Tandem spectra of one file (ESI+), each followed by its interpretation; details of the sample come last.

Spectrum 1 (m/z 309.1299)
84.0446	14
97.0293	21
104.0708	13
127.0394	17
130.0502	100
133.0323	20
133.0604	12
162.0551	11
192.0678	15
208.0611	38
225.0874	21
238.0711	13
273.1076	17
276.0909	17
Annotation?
Likely formula C11H20N2O8 ([M+H]+, ion C11H21N2O8+). Likely class: Carboxylic acids and derivatives. Confidence 0.96. RT 0.3 min.
Candidates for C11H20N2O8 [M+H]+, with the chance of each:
0.47 NC(=O)CCC(NCC(=O)C(O)C(O)C(O)CO)C(=O)O
0.53 not listed
Peak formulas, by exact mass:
238.0711: C11H12NO5+
225.0874: C10H13N2O4+
208.0611: C10H10NO4+
162.0551: C9H8NO2+
133.0604: C4H9N2O3+
130.0502: C5H8NO3+
127.0394: C6H7O3+
104.0708: C4H10NO2+
97.0293: C5H5O2+
84.0446: C4H6NO+

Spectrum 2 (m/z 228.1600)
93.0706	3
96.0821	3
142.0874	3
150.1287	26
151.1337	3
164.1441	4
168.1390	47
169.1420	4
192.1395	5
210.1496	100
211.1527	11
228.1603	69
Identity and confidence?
Likely formula C12H21NO3 ([M+H]+, ion C12H22NO3+). Confidence 0.99. RT 0.4 min.
Peak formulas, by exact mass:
228.1603: C12H22NO3+ precursor
210.1496: C12H20NO2+
192.1395: C12H18NO+
168.1390: C10H18NO+
150.1287: C10H16N+

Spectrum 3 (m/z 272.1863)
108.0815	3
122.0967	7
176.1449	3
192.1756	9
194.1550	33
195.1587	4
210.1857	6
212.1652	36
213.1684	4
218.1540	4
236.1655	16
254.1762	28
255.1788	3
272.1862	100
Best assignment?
Likely formula C14H25NO4 ([M+H]+, ion C14H26NO4+). Confidence 0.93. RT 0.5 min.
Peak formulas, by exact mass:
272.1862: C14H26NO4+ precursor
254.1762: C14H24NO3+
236.1655: C14H22NO2+
218.1540: C14H20NO+
212.1652: C12H22NO2+
210.1857: C13H24NO+
194.1550: C12H20NO+
192.1756: C13H22N+
176.1449: C12H18N+
122.0967: C8H12N+
108.0815: C7H10N+

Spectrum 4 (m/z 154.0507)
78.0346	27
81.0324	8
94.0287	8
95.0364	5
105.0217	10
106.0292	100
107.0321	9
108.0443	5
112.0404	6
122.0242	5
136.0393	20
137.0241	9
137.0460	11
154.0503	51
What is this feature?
Likely formula C7H7NO3 ([M+H]+, ion C7H8NO3+). Confidence 0.97. RT 0.6 min.
Peak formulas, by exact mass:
154.0503: C7H8NO3+ precursor
137.0241: C7H5O3+
136.0393: C7H6NO2+
122.0242: C6H4NO2+
112.0404: C5H6NO2+
108.0443: C6H6NO+
106.0292: C6H4NO+
94.0287: C5H4NO+
78.0346: C5H4N+

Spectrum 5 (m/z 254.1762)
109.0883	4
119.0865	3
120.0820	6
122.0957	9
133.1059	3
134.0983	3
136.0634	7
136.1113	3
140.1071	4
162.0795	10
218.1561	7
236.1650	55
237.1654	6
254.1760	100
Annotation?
The ion is C14H24NO3+. Another ion of the same compound would help confirm this. Confidence 0.97. RT 0.6 min.
Peak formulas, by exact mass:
254.1760: C14H24NO3+ precursor
236.1650: C14H22NO2+
218.1561: C14H20NO+
140.1071: C8H14NO+
120.0820: C8H10N+
119.0865: C9H11+

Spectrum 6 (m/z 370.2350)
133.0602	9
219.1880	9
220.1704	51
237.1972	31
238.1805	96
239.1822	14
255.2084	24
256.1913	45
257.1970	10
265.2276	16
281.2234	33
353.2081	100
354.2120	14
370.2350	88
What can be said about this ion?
Likely formula C18H31N3O5 ([M+H]+, ion C18H32N3O5+). Confidence 0.72. RT 0.8 min.
Peak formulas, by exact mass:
370.2350: C18H32N3O5+ precursor
353.2081: C18H29N2O5+
281.2234: C16H29N2O2+
265.2276: C16H29N2O+
256.1913: C14H26NO3+
255.2084: C14H27N2O2+
238.1805: C14H24NO2+
237.1972: C14H25N2O+
220.1704: C14H22NO+

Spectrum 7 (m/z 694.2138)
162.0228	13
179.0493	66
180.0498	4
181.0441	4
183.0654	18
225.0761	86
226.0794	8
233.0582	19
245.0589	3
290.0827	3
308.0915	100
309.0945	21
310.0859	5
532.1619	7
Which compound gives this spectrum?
Likely formula C27H39N3O16S ([M+H]+, ion C27H40N3O16S+). Likely class: Carboxylic acids and derivatives. Confidence 0.90. RT 0.8 min.
Peak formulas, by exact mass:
532.1619: C21H30N3O11S+
225.0761: C11H13O5+
183.0654: C9H11O4+
162.0228: C5H8NO3S+

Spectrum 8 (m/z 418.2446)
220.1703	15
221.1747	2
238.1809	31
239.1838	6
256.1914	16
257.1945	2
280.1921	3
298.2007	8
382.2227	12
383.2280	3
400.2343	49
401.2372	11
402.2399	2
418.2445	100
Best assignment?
Likely formula C20H35NO8 ([M+H]+, ion C20H36NO8+). Confidence 0.82. RT 1.1 min.
Peak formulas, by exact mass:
418.2445: C20H36NO8+ precursor
400.2343: C20H34NO7+
382.2227: C20H32NO6+
298.2007: C16H28NO4+
280.1921: C16H26NO3+
256.1914: C14H26NO3+
238.1809: C14H24NO2+
220.1703: C14H22NO+

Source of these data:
Source given for the study: food metagenome
Acquired on: maXis
Method: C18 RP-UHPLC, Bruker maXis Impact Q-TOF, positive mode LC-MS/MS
Material: food and beverage
Extract: ethanol
Title: Global Foodomics dataset 3500
